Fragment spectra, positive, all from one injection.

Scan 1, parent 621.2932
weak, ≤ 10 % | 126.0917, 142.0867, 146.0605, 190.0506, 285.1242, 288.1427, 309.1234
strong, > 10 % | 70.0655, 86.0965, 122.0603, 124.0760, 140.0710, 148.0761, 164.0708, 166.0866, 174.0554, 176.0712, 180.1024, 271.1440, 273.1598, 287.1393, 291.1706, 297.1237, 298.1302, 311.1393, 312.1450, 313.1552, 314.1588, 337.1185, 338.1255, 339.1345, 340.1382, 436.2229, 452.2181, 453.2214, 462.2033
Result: Ion C33H41N4O8+, likely [M+H]+ of C33H40N4O8; structure open. Likely class: Tetrapyrroles and derivatives. tR 3.3 min.
Peak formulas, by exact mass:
- m/z 70.0655 C4H8N+
- m/z 86.0965 C5H12N+
- m/z 122.0603 C7H8NO+
- m/z 124.0760 C7H10NO+
- m/z 126.0917 C7H12NO+
- m/z 140.0710 C7H10NO2+
- m/z 142.0867 C7H12NO2+
- m/z 146.0605 C9H8NO+
- m/z 148.0761 C9H10NO+
- m/z 164.0708 C9H10NO2+
- m/z 166.0866 C9H12NO2+
- m/z 174.0554 C10H8NO2+
- m/z 176.0712 C10H10NO2+
- m/z 180.1024 C10H14NO2+
- m/z 190.0506 C10H8NO3+
- m/z 271.1440 C16H19N2O2+
- m/z 273.1598 C16H21N2O2+
- m/z 285.1242 C16H17N2O3+
- m/z 287.1393 C16H19N2O3+
- m/z 291.1706 C16H23N2O3+
- m/z 297.1237 C17H17N2O3+
- m/z 298.1302 C14H20NO6+
- m/z 309.1234 C18H17N2O3+
- m/z 311.1393 C18H19N2O3+
- m/z 313.1552 C18H21N2O3+
- m/z 337.1185 C19H17N2O4+
- m/z 339.1345 C19H19N2O4+
- m/z 436.2229 C25H30N3O4+
- m/z 452.2181 C25H30N3O5+
- m/z 462.2033 C26H28N3O5+

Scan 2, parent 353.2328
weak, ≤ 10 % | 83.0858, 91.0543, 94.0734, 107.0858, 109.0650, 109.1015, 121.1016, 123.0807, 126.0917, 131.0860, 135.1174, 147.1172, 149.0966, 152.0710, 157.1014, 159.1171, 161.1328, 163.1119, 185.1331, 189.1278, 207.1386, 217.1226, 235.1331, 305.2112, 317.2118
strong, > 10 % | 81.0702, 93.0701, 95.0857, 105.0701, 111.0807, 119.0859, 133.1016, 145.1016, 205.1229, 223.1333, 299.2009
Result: The ion is C20H33O5+. tR 3.3 min.
Peak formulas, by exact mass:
- m/z 81.0702 C6H9+
- m/z 83.0858 C6H11+
- m/z 91.0543 C7H7+
- m/z 93.0701 C7H9+
- m/z 95.0857 C7H11+
- m/z 105.0701 C8H9+
- m/z 107.0858 C8H11+
- m/z 109.0650 C7H9O+
- m/z 109.1015 C8H13+
- m/z 111.0807 C7H11O+
- m/z 119.0859 C9H11+
- m/z 121.1016 C9H13+
- m/z 123.0807 C8H11O+
- m/z 131.0860 C10H11+
- m/z 133.1016 C10H13+
- m/z 135.1174 C10H15+
- m/z 145.1016 C11H13+
- m/z 147.1172 C11H15+
- m/z 149.0966 C10H13O+
- m/z 157.1014 C12H13+
- m/z 159.1171 C12H15+
- m/z 161.1328 C12H17+
- m/z 163.1119 C11H15O+
- m/z 185.1331 C14H17+
- m/z 189.1278 C13H17O+
- m/z 205.1229 C13H17O2+
- m/z 207.1386 C13H19O2+
- m/z 223.1333 C13H19O3+
- m/z 235.1331 C14H19O3+
- m/z 299.2009 C20H27O2+ (loss of 3 H2O)
- m/z 305.2112 C19H29O3+ (loss of CH4O2)
- m/z 317.2118 C20H29O3+ (loss of 2 H2O)

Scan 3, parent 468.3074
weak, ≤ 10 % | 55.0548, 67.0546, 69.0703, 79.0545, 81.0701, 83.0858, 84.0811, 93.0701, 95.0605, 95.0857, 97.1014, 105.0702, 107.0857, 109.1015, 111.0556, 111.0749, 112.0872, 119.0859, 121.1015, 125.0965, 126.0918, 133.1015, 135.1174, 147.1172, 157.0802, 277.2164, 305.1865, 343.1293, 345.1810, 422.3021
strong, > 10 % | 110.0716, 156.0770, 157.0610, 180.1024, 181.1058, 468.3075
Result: Ion formula probably C24H42N3O6+. tR 3.4 min.
Peak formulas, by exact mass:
- m/z 81.0701 C6H9+
- m/z 109.1015 C8H13+
- m/z 110.0716 C5H8N3+
- m/z 111.0556 C5H7N2O+
- m/z 125.0965 C8H13O+
- m/z 126.0918 C7H12NO+
- m/z 156.0770 C6H10N3O2+
- m/z 157.0610 C6H9N2O3+
- m/z 180.1024 C10H14NO2+
- m/z 468.3075 precursor

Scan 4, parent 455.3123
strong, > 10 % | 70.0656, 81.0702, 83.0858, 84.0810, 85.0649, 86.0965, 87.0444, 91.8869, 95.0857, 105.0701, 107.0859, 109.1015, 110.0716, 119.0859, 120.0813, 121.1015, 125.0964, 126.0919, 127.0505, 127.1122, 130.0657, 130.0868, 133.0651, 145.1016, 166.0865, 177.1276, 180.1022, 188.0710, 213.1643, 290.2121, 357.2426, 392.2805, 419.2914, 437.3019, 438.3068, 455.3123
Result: Ion formula probably C24H43N2O6+. tR 3.4 min.
Peak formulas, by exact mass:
- m/z 70.0656 C4H8N+
- m/z 81.0702 C6H9+
- m/z 83.0858 C6H11+
- m/z 84.0810 C5H10N+
- m/z 85.0649 C5H9O+
- m/z 86.0965 C5H12N+
- m/z 87.0444 C4H7O2+
- m/z 95.0857 C7H11+
- m/z 105.0701 C8H9+
- m/z 107.0859 C8H11+
- m/z 109.1015 C8H13+
- m/z 119.0859 C9H11+
- m/z 120.0813 C8H10N+
- m/z 121.1015 C9H13+
- m/z 125.0964 C8H13O+
- m/z 126.0919 C7H12NO+
- m/z 127.0505 C5H7N2O2+
- m/z 127.1122 C8H15O+
- m/z 130.0657 C9H8N+
- m/z 130.0868 C6H12NO2+
- m/z 133.0651 C9H9O+
- m/z 145.1016 C11H13+
- m/z 166.0865 C9H12NO2+
- m/z 177.1276 C12H17O+
- m/z 180.1022 C10H14NO2+
- m/z 188.0710 C11H10NO2+
- m/z 213.1643 C16H21+
- m/z 290.2121 C18H28NO2+
- m/z 357.2426 C23H33O3+ (loss of CH10N2O3)
- m/z 392.2805 C23H38NO4+ (loss of CH5NO2)
- m/z 419.2914 C24H39N2O4+ (loss of 2 H2O)
- m/z 437.3019 C24H41N2O5+ (loss of H2O)
- m/z 455.3123 precursor

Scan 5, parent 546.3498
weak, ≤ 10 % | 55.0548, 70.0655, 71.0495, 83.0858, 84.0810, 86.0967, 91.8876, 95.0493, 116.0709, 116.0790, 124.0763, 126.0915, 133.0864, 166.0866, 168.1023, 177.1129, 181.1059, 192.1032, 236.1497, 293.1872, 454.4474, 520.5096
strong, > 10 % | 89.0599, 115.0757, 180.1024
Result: Ion C24H52NO12+, likely [M+NH4]+ of C24H48O12; structure open. tR 3.4 min.
Possible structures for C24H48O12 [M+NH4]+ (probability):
- CC(C)C(=O)OCCOCCOCCOCCOCCOCCOCCOCCOCCOCCO (34%)
- CCCC(=O)OCCOCCOCCOCCOCCOCCOCCOCCOCCOCCO (in silico) (9%)
- C=COCCOCCOCCOCCOCCOCCOCCOCCOCCOCCOCCO (5%)
- none of these (52%)
Peak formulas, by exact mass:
- m/z 89.0599 C4H9O2+
- m/z 115.0757 C6H11O2+
- m/z 133.0864 C6H13O3+
- m/z 180.1024 C10H14NO2+

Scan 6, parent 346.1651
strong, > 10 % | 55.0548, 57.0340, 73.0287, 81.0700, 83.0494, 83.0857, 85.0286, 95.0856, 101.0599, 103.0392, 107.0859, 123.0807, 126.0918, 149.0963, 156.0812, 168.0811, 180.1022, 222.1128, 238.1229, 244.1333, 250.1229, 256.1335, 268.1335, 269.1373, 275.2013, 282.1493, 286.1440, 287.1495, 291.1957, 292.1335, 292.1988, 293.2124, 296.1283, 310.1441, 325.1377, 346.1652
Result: Ion C19H24NO5+, likely [M+H]+ of C19H23NO5; structure open. tR 3.4 min.
Peak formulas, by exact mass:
- m/z 55.0548 C4H7+
- m/z 57.0340 C3H5O+
- m/z 73.0287 C3H5O2+
- m/z 81.0700 C6H9+
- m/z 83.0494 C5H7O+
- m/z 83.0857 C6H11+
- m/z 85.0286 C4H5O2+
- m/z 95.0856 C7H11+
- m/z 101.0599 C5H9O2+
- m/z 103.0392 C4H7O3+
- m/z 107.0859 C8H11+
- m/z 123.0807 C8H11O+
- m/z 126.0918 C7H12NO+
- m/z 149.0963 C10H13O+
- m/z 156.0812 C11H10N+
- m/z 168.0811 C12H10N+
- m/z 180.1022 C10H14NO2+
- m/z 222.1128 C12H16NO3+
- m/z 238.1229 C16H16NO+
- m/z 244.1333 C15H18NO2+
- m/z 250.1229 C17H16NO+ (loss of C2H8O4)
- m/z 256.1335 C16H18NO2+ (loss of C3H6O3)
- m/z 268.1335 C17H18NO2+ (loss of C2H6O3)
- m/z 282.1493 C18H20NO2+ (loss of CH2O2 + H2O)
- m/z 286.1440 C17H20NO3+ (loss of C2H4O2)
- m/z 292.1335 C19H18NO2+ (loss of 3 H2O)
- m/z 296.1283 C18H18NO3+ (loss of CH6O2)
- m/z 310.1441 C19H20NO3+ (loss of 2 H2O)
- m/z 346.1652 precursor

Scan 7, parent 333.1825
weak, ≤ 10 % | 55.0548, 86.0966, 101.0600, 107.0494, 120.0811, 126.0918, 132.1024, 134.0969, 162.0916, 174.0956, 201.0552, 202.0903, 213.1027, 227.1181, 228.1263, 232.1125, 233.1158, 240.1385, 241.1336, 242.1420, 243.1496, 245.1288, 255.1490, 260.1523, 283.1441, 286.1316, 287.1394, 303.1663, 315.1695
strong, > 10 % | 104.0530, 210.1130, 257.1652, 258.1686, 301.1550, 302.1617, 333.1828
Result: Ion C18H25N2O4+, likely [M+H]+ of C18H24N2O4; structure open. tR 3.5 min.
Peak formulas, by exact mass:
- m/z 107.0494 C7H7O+
- m/z 120.0811 C8H10N+
- m/z 162.0916 C10H12NO+
- m/z 210.1130 C11H16NO3+
- m/z 227.1181 C14H15N2O+
- m/z 232.1125 C17H14N+
- m/z 243.1496 C15H19N2O+ (loss of C3H6O3)
- m/z 245.1288 C14H17N2O2+ (loss of C4H8O2)
- m/z 257.1652 C16H21N2O+ (loss of C2H4O3)
- m/z 301.1550 C17H21N2O3+ (loss of CH4O)
- m/z 333.1828 precursor

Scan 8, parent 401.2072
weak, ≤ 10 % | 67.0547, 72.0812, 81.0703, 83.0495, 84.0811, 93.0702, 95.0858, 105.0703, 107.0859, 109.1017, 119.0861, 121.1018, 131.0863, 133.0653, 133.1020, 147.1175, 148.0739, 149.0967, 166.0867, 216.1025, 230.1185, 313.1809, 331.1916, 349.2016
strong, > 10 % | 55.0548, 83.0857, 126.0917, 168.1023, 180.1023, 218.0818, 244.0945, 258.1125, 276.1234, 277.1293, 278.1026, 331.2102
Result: The ion is C22H29N2O5+. tR 3.5 min.
Peak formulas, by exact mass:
- m/z 55.0548 C4H7+
- m/z 67.0547 C5H7+
- m/z 72.0812 C4H10N+
- m/z 81.0703 C6H9+
- m/z 83.0495 C5H7O+
- m/z 83.0857 C6H11+
- m/z 84.0811 C5H10N+
- m/z 93.0702 C7H9+
- m/z 95.0858 C7H11+
- m/z 105.0703 C8H9+
- m/z 107.0859 C8H11+
- m/z 109.1017 C8H13+
- m/z 119.0861 C9H11+
- m/z 121.1018 C9H13+
- m/z 126.0917 C7H12NO+
- m/z 131.0863 C10H11+
- m/z 133.0653 C9H9O+
- m/z 133.1020 C10H13+
- m/z 147.1175 C11H15+
- m/z 149.0967 C10H13O+
- m/z 166.0867 C9H12NO2+
- m/z 168.1023 C9H14NO2+
- m/z 180.1023 C10H14NO2+
- m/z 216.1025 C13H14NO2+
- m/z 218.0818 C12H12NO3+
- m/z 230.1185 C14H16NO2+
- m/z 258.1125 C15H16NO3+
- m/z 276.1234 C15H18NO4+
- m/z 278.1026 C14H16NO5+
- m/z 313.1809 C20H25O3+ (loss of C2H4N2O2)
- m/z 331.1916 C20H27O4+ (loss of C2H2N2O)

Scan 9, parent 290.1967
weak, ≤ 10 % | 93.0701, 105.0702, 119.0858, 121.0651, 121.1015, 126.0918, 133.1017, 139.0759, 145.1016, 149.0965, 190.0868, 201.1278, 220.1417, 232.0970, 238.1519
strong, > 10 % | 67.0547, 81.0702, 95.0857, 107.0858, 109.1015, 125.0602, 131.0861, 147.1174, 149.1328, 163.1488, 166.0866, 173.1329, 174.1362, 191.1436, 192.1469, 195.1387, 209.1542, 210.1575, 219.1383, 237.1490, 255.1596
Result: The ion is C14H28NO5+. tR 3.5 min.
Peak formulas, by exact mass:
- m/z 67.0547 C5H7+
- m/z 81.0702 C6H9+
- m/z 93.0701 C7H9+
- m/z 95.0857 C7H11+
- m/z 105.0702 C8H9+
- m/z 107.0858 C8H11+
- m/z 109.1015 C8H13+
- m/z 119.0858 C9H11+
- m/z 121.0651 C8H9O+
- m/z 121.1015 C9H13+
- m/z 125.0602 C7H9O2+
- m/z 131.0861 C10H11+
- m/z 133.1017 C10H13+
- m/z 139.0759 C8H11O2+
- m/z 145.1016 C11H13+
- m/z 147.1174 C11H15+
- m/z 149.0965 C10H13O+
- m/z 149.1328 C11H17+
- m/z 163.1488 C12H19+
- m/z 173.1329 C13H17+
- m/z 191.1436 C13H19O+ (loss of CH9NO4)
- m/z 195.1387 C12H19O2+ (loss of C2H9NO3)
- m/z 201.1278 C14H17O+ (loss of H11NO4)
- m/z 209.1542 C13H21O2+ (loss of CH7NO3)
- m/z 219.1383 C14H19O2+ (loss of H9NO3)
- m/z 237.1490 C14H21O3+ (loss of 2 H2O + NH3)
- m/z 255.1596 C14H23O4+ (loss of H2O + NH3)

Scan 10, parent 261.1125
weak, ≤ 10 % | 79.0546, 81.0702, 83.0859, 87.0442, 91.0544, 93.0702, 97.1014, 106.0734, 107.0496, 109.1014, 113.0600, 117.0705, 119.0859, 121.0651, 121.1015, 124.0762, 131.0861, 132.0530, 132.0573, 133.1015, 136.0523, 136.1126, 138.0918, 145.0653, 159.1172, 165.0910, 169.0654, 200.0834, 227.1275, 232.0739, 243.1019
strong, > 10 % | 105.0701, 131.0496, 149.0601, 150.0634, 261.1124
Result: The ion is C15H17O4+. Likely class: Prenol lipids. tR 3.5 min.
Peak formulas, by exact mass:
- m/z 105.0701 C8H9+
- m/z 113.0600 C6H9O2+
- m/z 121.0651 C8H9O+
- m/z 131.0496 C9H7O+
- m/z 145.0653 C10H9O+
- m/z 149.0601 C9H9O2+
- m/z 243.1019 C15H15O3+ (loss of H2O)
- m/z 261.1124 precursor

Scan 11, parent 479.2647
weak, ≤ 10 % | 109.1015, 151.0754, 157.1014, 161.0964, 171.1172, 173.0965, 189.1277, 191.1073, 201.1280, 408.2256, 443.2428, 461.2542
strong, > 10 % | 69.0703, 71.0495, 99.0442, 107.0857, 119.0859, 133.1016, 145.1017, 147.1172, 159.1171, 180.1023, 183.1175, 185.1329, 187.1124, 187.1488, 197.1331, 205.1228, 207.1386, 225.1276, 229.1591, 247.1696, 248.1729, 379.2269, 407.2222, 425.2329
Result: The ion is C26H39O8+. tR 3.6 min.
Peak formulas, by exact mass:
- m/z 69.0703 C5H9+
- m/z 71.0495 C4H7O+
- m/z 99.0442 C5H7O2+
- m/z 107.0857 C8H11+
- m/z 109.1015 C8H13+
- m/z 119.0859 C9H11+
- m/z 133.1016 C10H13+
- m/z 145.1017 C11H13+
- m/z 147.1172 C11H15+
- m/z 151.0754 C9H11O2+
- m/z 157.1014 C12H13+
- m/z 159.1171 C12H15+
- m/z 161.0964 C11H13O+
- m/z 171.1172 C13H15+
- m/z 173.0965 C12H13O+
- m/z 183.1175 C14H15+
- m/z 185.1329 C14H17+
- m/z 187.1124 C13H15O+
- m/z 187.1488 C14H19+
- m/z 189.1277 C13H17O+
- m/z 191.1073 C12H15O2+
- m/z 197.1331 C15H17+
- m/z 201.1280 C14H17O+
- m/z 205.1228 C13H17O2+
- m/z 207.1386 C13H19O2+
- m/z 225.1276 C16H17O+
- m/z 229.1591 C16H21O+
- m/z 247.1696 C16H23O2+
- m/z 379.2269 C25H31O3+
- m/z 407.2222 C26H31O4+ (loss of H8O4)
- m/z 425.2329 C26H33O5+ (loss of 3 H2O)
- m/z 443.2428 C26H35O6+ (loss of 2 H2O)
- m/z 461.2542 C26H37O7+ (loss of H2O)

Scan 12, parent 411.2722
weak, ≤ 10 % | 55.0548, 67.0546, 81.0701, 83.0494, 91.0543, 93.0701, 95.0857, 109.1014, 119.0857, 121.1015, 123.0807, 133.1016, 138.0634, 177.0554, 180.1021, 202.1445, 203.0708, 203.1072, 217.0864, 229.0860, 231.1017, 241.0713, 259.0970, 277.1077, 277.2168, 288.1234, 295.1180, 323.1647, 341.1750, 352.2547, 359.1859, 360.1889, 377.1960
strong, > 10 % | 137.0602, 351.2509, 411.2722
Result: Ion C21H40NaO6+, likely [M+Na]+ of C21H40O6; structure open. tR 3.6 min.
Peak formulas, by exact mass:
- m/z 55.0548 C4H7+
- m/z 67.0546 C5H7+
- m/z 81.0701 C6H9+
- m/z 83.0494 C5H7O+
- m/z 91.0543 C7H7+
- m/z 93.0701 C7H9+
- m/z 95.0857 C7H11+
- m/z 109.1014 C8H13+
- m/z 119.0857 C9H11+
- m/z 121.1015 C9H13+
- m/z 123.0807 C8H11O+
- m/z 133.1016 C10H13+
- m/z 137.0602 C8H9O2+
- m/z 203.1072 C13H15O2+
- m/z 277.2168 C18H29O2+
- m/z 351.2509 C19H36NaO4+ (loss of C2H4O2)
- m/z 411.2722 precursor

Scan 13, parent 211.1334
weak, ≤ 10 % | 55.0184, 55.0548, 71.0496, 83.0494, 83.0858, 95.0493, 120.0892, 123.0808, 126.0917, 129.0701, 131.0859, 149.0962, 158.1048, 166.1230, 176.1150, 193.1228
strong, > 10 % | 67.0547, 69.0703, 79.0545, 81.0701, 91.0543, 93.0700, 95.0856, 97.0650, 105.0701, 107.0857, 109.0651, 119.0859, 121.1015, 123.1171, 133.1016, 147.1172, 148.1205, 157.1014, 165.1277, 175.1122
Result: The ion is C12H19O3+. tR 3.6 min.
Peak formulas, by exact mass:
- m/z 55.0184 C3H3O+
- m/z 55.0548 C4H7+
- m/z 67.0547 C5H7+
- m/z 69.0703 C5H9+
- m/z 79.0545 C6H7+
- m/z 81.0701 C6H9+
- m/z 83.0494 C5H7O+
- m/z 83.0858 C6H11+
- m/z 91.0543 C7H7+
- m/z 93.0700 C7H9+
- m/z 95.0493 C6H7O+
- m/z 95.0856 C7H11+
- m/z 97.0650 C6H9O+
- m/z 105.0701 C8H9+
- m/z 107.0857 C8H11+
- m/z 109.0651 C7H9O+
- m/z 119.0859 C9H11+ (loss of C3H8O3)
- m/z 121.1015 C9H13+ (loss of C3H6O3)
- m/z 123.1171 C9H15+ (loss of C3H4O3)
- m/z 129.0701 C10H9+ (loss of C2H10O3)
- m/z 131.0859 C10H11+ (loss of C2H8O3)
- m/z 133.1016 C10H13+ (loss of C2H6O3)
- m/z 147.1172 C11H15+ (loss of CH2O2 + H2O)
- m/z 149.0962 C10H13O+ (loss of C2H6O2)
- m/z 157.1014 C12H13+ (loss of 3 H2O)
- m/z 165.1277 C11H17O+ (loss of CH2O2)
- m/z 175.1122 C12H15O+ (loss of 2 H2O)

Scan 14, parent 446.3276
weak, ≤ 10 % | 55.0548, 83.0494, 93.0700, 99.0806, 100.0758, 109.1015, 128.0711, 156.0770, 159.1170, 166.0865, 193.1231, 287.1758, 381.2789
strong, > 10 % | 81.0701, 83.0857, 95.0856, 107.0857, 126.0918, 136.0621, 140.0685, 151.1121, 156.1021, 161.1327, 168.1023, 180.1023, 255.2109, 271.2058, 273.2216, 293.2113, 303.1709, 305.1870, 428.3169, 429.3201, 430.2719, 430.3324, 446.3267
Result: Ion formula probably C27H44NO4+. Likely class: Steroids and steroid derivatives. tR 3.7 min.
Peak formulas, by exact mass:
- m/z 55.0548 C4H7+
- m/z 81.0701 C6H9+
- m/z 83.0494 C5H7O+
- m/z 83.0857 C6H11+
- m/z 93.0700 C7H9+
- m/z 95.0856 C7H11+
- m/z 99.0806 C6H11O+
- m/z 100.0758 C5H10NO+
- m/z 107.0857 C8H11+
- m/z 109.1015 C8H13+
- m/z 126.0918 C7H12NO+
- m/z 128.0711 C6H10NO2+
- m/z 151.1121 C10H15O+
- m/z 156.1021 C8H14NO2+
- m/z 159.1170 C12H15+
- m/z 161.1327 C12H17+
- m/z 166.0865 C9H12NO2+
- m/z 168.1023 C9H14NO2+
- m/z 180.1023 C10H14NO2+
- m/z 193.1231 C12H17O2+
- m/z 255.2109 C19H27+
- m/z 271.2058 C19H27O+
- m/z 273.2216 C19H29O+
- m/z 293.2113 C18H29O3+
- m/z 381.2789 C26H37O2+ (loss of CH7NO2)
- m/z 428.3169 C27H42NO3+ (loss of H2O)
- m/z 446.3267 precursor

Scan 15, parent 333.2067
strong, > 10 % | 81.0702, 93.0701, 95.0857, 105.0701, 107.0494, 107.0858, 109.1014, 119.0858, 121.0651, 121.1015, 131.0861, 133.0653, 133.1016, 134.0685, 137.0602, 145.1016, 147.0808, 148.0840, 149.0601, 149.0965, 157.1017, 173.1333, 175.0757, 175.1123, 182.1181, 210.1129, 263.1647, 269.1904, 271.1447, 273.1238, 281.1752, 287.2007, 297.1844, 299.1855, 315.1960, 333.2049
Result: The ion is C20H29O4+. tR 3.7 min.
Peak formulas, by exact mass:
- m/z 81.0702 C6H9+
- m/z 93.0701 C7H9+
- m/z 95.0857 C7H11+
- m/z 105.0701 C8H9+
- m/z 107.0494 C7H7O+
- m/z 107.0858 C8H11+
- m/z 109.1014 C8H13+
- m/z 119.0858 C9H11+
- m/z 121.0651 C8H9O+
- m/z 121.1015 C9H13+
- m/z 131.0861 C10H11+
- m/z 133.0653 C9H9O+
- m/z 133.1016 C10H13+
- m/z 137.0602 C8H9O2+
- m/z 145.1016 C11H13+
- m/z 147.0808 C10H11O+
- m/z 149.0601 C9H9O2+
- m/z 149.0965 C10H13O+
- m/z 157.1017 C12H13+
- m/z 173.1333 C13H17+
- m/z 175.0757 C11H11O2+
- m/z 175.1123 C12H15O+
- m/z 263.1647 C16H23O3+ (loss of C4H6O)
- m/z 269.1904 C19H25O+ (loss of CH2O2 + H2O)
- m/z 281.1752 C16H25O4+ (loss of C4H4)
- m/z 287.2007 C19H27O2+ (loss of CH2O2)
- m/z 315.1960 C20H27O3+ (loss of H2O)
- m/z 333.2049 precursor

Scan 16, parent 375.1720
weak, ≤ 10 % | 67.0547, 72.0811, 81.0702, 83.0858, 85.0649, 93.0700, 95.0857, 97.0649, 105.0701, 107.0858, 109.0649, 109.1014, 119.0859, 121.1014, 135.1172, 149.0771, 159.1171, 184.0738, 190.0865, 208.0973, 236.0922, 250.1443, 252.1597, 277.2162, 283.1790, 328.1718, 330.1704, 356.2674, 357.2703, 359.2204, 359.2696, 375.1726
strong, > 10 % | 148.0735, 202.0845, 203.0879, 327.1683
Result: No annotation. tR 3.8 min.

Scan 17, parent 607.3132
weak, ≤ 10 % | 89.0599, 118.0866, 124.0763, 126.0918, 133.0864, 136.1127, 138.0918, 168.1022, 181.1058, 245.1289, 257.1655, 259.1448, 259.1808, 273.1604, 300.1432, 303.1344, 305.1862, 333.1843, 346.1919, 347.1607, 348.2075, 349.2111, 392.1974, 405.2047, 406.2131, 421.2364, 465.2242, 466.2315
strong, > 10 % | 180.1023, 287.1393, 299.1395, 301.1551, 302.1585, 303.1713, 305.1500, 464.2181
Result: Ion C33H43N4O7+, likely [M+H]+ of C33H42N4O7; structure open. Likely class: Tetrapyrroles and derivatives. tR 3.8 min.
Peak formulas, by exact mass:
- m/z 118.0866 C5H12NO2+
- m/z 180.1023 C10H14NO2+
- m/z 245.1289 C14H17N2O2+
- m/z 287.1393 C16H19N2O3+
- m/z 299.1395 C17H19N2O3+
- m/z 301.1551 C17H21N2O3+
- m/z 303.1713 C17H23N2O3+
- m/z 305.1500 C16H21N2O4+
- m/z 305.1862 C17H25N2O3+
- m/z 346.1919 C22H24N3O+
- m/z 348.2075 C22H26N3O+
- m/z 406.2131 C24H28N3O3+
- m/z 464.2181 C26H30N3O5+

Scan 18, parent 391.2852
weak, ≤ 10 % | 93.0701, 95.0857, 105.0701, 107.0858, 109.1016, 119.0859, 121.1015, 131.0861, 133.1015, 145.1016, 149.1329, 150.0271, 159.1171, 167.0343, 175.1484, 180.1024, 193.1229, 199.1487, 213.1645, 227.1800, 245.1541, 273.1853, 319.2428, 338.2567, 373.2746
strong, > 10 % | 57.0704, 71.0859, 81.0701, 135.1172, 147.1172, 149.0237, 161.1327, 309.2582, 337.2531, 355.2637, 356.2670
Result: The ion is C24H39O4+. Likely class: Steroids and steroid derivatives. tR 3.8 min.
Peak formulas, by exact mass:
- m/z 57.0704 C4H9+
- m/z 71.0859 C5H11+
- m/z 81.0701 C6H9+
- m/z 93.0701 C7H9+
- m/z 95.0857 C7H11+
- m/z 105.0701 C8H9+
- m/z 107.0858 C8H11+
- m/z 109.1016 C8H13+
- m/z 119.0859 C9H11+
- m/z 121.1015 C9H13+
- m/z 131.0861 C10H11+
- m/z 133.1015 C10H13+
- m/z 135.1172 C10H15+
- m/z 145.1016 C11H13+
- m/z 147.1172 C11H15+
- m/z 149.0237 C8H5O3+
- m/z 149.1329 C11H17+
- m/z 159.1171 C12H15+
- m/z 161.1327 C12H17+
- m/z 167.0343 C8H7O4+
- m/z 175.1484 C13H19+
- m/z 193.1229 C12H17O2+
- m/z 199.1487 C15H19+
- m/z 213.1645 C16H21+
- m/z 227.1800 C17H23+
- m/z 245.1541 C16H21O2+
- m/z 273.1853 C18H25O2+
- m/z 309.2582 C23H33+ (loss of CH6O4)
- m/z 319.2428 C24H31+ (loss of H8O4)
- m/z 337.2531 C24H33O+ (loss of 3 H2O)
- m/z 355.2637 C24H35O2+ (loss of 2 H2O)
- m/z 373.2746 C24H37O3+ (loss of H2O)

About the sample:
Sample origin: Homo sapiens
Instrument: Q Exactive
This injection: method: Q Exactive, C18 reverse phase, positive mode; extract: methanol-water (1:1); material form: lyophilized; treatment: vegan diet; material: feces
Study: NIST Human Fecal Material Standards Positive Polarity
